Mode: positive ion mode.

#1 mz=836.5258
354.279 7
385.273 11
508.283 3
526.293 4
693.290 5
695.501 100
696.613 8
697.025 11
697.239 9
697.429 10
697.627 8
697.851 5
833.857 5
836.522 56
[M+H]+ of PE 44:12, C49H74NO8P (rule-based lipid annotation). RT 5.6 min.
Fragment ions: 354.279: C24H36NO+; 385.273: C25H37O3+; 836.522: precursor

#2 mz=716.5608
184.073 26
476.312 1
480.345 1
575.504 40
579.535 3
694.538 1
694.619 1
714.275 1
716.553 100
Lipid: PC O-32:2 (C40H78NO7P, [M+H]+). RT 6.4 min.
Fragment ions: 184.073: C5H15NO4P+; 575.504: C37H67O4+; 579.535: C37H71O4+; 716.553: precursor

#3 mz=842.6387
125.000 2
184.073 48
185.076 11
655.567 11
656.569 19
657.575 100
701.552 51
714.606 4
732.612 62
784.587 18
Unassigned. RT 6.4 min.

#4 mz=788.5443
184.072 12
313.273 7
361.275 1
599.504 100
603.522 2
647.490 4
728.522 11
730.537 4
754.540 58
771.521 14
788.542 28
The ion is C42H79NO10P+. Class: Glycerophospholipids. RT 5.4 min.
Fragment ions: 184.072: C5H15NO4P+; 313.273: C19H37O3+; 599.504: C39H67O4+; 647.490: C39H67O7+; 728.522: C40H75NO8P+ (C2H4O2 lost); 730.537: C40H77NO8P+ (C2H2O2 lost); 788.542: precursor

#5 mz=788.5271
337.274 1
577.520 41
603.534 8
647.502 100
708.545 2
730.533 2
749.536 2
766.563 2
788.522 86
[M+H]+ of PE 40:8, C45H74NO8P (rule-based lipid annotation). RT 5.9 min.
Fragment ions: 577.520: C37H69O4+; 603.534: C39H71O4+; 647.502: C43H67O4+; 788.522: precursor

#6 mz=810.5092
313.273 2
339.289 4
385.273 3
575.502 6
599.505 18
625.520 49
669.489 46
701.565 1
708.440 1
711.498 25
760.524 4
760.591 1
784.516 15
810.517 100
Lipid: PE 42:11 (C47H72NO8P, [M+H]+). RT 5.4 min.
Fragment ions: 339.289: C21H39O3+; 575.502: C37H67O4+; 625.520: C41H69O4+; 669.489: C45H65O4+; 711.498: C47H67O5+ (H6NO3P lost)

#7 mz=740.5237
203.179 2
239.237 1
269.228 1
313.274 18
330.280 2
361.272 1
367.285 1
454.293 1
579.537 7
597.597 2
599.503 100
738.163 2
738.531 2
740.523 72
PE 36:4, C41H74NO8P, [M+H]+; phosphatidylethanolamine by its class-specific fragments. Sum composition; the individual chains are not resolved. RT 6.3 min.
Fragment ions: 313.274: C19H37O3+; 599.503: C39H67O4+; 740.523: precursor

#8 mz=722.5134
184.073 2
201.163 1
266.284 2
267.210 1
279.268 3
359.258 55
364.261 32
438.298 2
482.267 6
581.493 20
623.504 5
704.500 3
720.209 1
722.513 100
The ion is C41H73NO7P+. Class: Glycerophospholipids. RT 6.2 min.
Fragment ions: 266.284: C18H36N+; 279.268: C19H35O+; 359.258: C23H35O3+; 364.261: C18H39NO4P+; 482.267: C25H41NO6P+; 581.493: C39H65O3+; 623.504: C41H67O4+ (H6NO3P lost); 704.500: C41H71NO6P+ (H2O lost); 722.513: precursor

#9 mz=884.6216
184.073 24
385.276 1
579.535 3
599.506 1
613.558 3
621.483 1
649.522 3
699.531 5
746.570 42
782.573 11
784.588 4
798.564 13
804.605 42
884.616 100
Lipid: PC 44:9 (C52H86NO8P, [M+H]+). RT 6.3 min.
Fragment ions: 184.073: C5H15NO4P+; 579.535: C37H71O4+; 804.605: C51H83NO4P+ (CH4O4 lost); 884.616: precursor

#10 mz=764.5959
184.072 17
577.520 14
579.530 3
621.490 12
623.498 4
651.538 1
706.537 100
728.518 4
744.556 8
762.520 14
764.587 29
Unknown. RT 5.9 min.

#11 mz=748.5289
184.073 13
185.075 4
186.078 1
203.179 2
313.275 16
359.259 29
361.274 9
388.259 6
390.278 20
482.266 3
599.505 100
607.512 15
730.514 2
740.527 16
The ion is C43H75NO7P+. Class: Glycerophospholipids. RT 6.3 min.
Fragment ions: 184.073: C5H15NO4P+; 313.275: C19H37O3+; 359.259: C23H35O3+; 361.274: C23H37O3+; 388.259: C20H39NO4P+

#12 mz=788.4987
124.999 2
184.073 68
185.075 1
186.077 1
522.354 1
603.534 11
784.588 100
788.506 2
Unassigned. RT 6.3 min.

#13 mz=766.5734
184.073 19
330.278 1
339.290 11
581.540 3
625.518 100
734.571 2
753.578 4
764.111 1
The ion is C44H81NO7P+. Class: Glycerophospholipids. RT 6.4 min.
Fragment ions: 184.073: C5H15NO4P+; 339.290: C21H39O3+

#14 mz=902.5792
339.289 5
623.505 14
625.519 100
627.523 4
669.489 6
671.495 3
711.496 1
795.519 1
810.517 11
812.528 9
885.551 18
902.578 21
Fragments are those of a phosphatidylinositol. Mass fits PI 38:5, C47H81O13P, as [M+NH4]+. RT 5.4 min.
Fragment ions: 339.289: C21H39O3+; 623.505: C41H67O4+; 885.551: C47H82O13P+ (NH3 lost); 902.578: precursor

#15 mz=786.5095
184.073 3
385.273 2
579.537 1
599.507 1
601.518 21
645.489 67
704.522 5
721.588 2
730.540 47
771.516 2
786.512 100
Lipid: PE 40:9 (C45H72NO8P, [M+H]+). Only the total of carbons and double bonds is known. RT 5.5 min.
Fragment ions: 601.518: C39H69O4+; 645.489: C43H65O4+; 704.522: C45H70NO5+ (H3O3P lost); 786.512: precursor

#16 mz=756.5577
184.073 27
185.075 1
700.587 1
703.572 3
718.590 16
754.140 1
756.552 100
[M+H]+ of PC 34:3, C42H78NO8P (rule-based lipid annotation). RT 5.7 min.
Fragment ions: 184.073: C5H15NO4P+; 756.552: precursor

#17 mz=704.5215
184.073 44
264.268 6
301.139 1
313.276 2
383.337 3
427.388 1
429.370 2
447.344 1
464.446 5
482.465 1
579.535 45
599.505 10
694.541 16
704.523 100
[M+H]+ of PC 30:1, C38H74NO8P (rule-based lipid annotation). RT 5.5 min.
Fragment ions: 184.073: C5H15NO4P+; 264.268: C18H34N+; 464.446: C30H58NO2+; 579.535: C37H71O4+; 704.523: precursor

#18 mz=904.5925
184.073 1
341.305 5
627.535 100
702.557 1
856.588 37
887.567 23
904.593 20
The ion is C47H87NO13P+. Class: Glycerophospholipids. RT 5.9 min.
Fragment ions: 341.305: C21H41O3+; 627.535: C41H71O4+; 887.567: C47H84O13P+ (NH3 lost); 904.593: precursor

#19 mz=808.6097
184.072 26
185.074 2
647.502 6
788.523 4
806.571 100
Not annotated. RT 5.9 min.

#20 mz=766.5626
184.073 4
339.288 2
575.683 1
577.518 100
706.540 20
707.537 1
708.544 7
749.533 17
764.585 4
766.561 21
Fragments are those of a phosphatidylglycerol (or its isomer BMP). Mass fits PG 34:1, C40H77O10P, as [M+NH4]+. RT 5.9 min.
Fragment ions: 577.518: C37H69O4+; 706.540: C38H77NO8P+ (C2H4O2 lost); 749.533: C40H78O10P+ (NH3 lost); 766.561: precursor

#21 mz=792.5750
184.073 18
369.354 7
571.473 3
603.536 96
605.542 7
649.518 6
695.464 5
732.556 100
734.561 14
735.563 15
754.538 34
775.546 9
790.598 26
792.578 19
The ion is C42H83NO10P+. Class: Glycerophospholipids. RT 6.0 min.
Fragment ions: 184.073: C5H15NO4P+; 603.536: C39H71O4+; 649.518: C36H74O7P+; 732.556: C40H79NO8P+ (C2H4O2 lost); 775.546: C42H80O10P+ (NH3 lost); 792.578: precursor

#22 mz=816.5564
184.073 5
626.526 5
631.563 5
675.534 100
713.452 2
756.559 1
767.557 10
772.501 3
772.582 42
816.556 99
The ion is C47H79NO8P+. Class: Glycerophospholipids. RT 6.5 min.
Fragment ions: 184.073: C5H15NO4P+; 631.563: C41H75O4+; 675.534: C45H71O4+; 816.556: precursor

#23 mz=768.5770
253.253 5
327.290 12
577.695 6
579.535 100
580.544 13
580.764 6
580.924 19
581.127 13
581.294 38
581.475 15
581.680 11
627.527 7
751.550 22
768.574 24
phosphatidylglycerol (or its isomer BMP); PG 34:0; C40H79O10P; [M+NH4]+. RT 6.3 min.
Fragment ions: 253.253: C17H33O+; 327.290: C20H39O3+; 579.535: C37H71O4+; 751.550: C40H80O10P+ (NH3 lost); 768.574: precursor

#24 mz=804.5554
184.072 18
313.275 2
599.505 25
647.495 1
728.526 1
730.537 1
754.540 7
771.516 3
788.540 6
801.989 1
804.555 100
[M+H]+ of PC 38:7, C46H78NO8P (rule-based lipid annotation). RT 5.4 min.
Fragment ions: 184.072: C5H15NO4P+; 313.275: C19H37O3+; 754.540: C42H77NO8P+ (C4H2 lost); 771.516: C45H74NO7P+•; 804.555: precursor

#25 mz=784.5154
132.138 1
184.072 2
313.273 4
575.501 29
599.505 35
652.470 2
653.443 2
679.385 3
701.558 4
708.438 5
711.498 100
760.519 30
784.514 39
Fragments are those of a phosphatidylserine. Mass fits PS 36:4, C42H74NO10P, as [M+H]+. RT 5.4 min.
Fragment ions: 575.501: C37H67O4+; 599.505: C39H67O4+; 711.498: C40H72O8P+ (C2H3NO2 lost); 784.514: precursor

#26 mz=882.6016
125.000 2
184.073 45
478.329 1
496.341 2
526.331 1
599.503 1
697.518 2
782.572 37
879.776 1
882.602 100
Fragments are those of a phosphatidylcholine. Mass fits PC 44:10, C52H84NO8P, as [M+H]+. RT 6.1 min.
Fragment ions: 184.073: C5H15NO4P+; 882.602: precursor

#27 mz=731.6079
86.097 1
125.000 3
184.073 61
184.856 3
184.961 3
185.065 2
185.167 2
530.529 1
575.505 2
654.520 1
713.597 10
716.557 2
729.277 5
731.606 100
sphingomyelin; SM 36:1;O2; C41H83N2O6P; [M+H]+. RT 6.4 min.
Fragment ions: 125.000: C2H6O4P+; 184.073: C5H15NO4P+; 713.597: C41H82N2O5P+ (H2O lost); 731.606: precursor

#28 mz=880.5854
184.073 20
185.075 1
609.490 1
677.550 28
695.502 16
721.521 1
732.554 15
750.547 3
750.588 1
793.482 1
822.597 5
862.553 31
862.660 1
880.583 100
Fragments are those of a phosphatidylcholine. Mass fits PC 44:11, C52H82NO8P, as [M+H]+. RT 6.0 min.
Fragment ions: 184.073: C5H15NO4P+; 750.547: C50H72NO4+; 862.553: C52H79O8P+•; 880.583: precursor

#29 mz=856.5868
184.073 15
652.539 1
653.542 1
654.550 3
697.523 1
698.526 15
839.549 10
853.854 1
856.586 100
phosphatidylcholine; PC 42:9; C50H82NO8P; [M+H]+. Only the total of carbons and double bonds is known. RT 5.9 min.
Fragment ions: 184.073: C5H15NO4P+; 698.526: C43H73NO4P+; 856.586: precursor

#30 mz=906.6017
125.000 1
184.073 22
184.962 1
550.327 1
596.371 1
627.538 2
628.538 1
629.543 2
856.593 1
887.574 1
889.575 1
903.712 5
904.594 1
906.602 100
Fragments are those of a phosphatidylcholine. Mass fits PC 46:12, C54H84NO8P, as [M+H]+. RT 5.9 min.
Fragment ions: 125.000: C2H6O4P+; 184.073: C5H15NO4P+; 906.602: precursor

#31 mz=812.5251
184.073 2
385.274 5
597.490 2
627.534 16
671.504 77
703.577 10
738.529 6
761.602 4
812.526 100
[M+H]+ of PE 42:10, C47H74NO8P (rule-based lipid annotation). Only the total of carbons and double bonds is known. RT 5.8 min.
Fragment ions: 385.274: C25H37O3+; 627.534: C41H71O4+; 671.504: C45H67O4+; 812.526: precursor

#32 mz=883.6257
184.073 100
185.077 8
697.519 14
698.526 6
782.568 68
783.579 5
Unassigned. RT 6.1 min.

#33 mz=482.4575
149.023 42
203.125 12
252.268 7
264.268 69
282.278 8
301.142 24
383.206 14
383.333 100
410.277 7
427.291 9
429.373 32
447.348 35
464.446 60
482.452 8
Cer 18:1;O2/12:0, C30H59NO3, [M+H]+; ceramide by its class-specific fragments. RT 5.5 min.
Fragment ions: 252.268: C17H34N+; 264.268: C18H34N+; 282.278: C18H36NO+; 464.446: C30H58NO2+ (H2O lost); 482.452: precursor

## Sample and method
Organism or sample type: Mus musculus
Genotype: ABCA1/ABCG1 double knockout, macrophage specific (LysM Cre)
Method: QTOF positive mode
Time: 1 year old
Sex: female
Material: retinal tissue
Title: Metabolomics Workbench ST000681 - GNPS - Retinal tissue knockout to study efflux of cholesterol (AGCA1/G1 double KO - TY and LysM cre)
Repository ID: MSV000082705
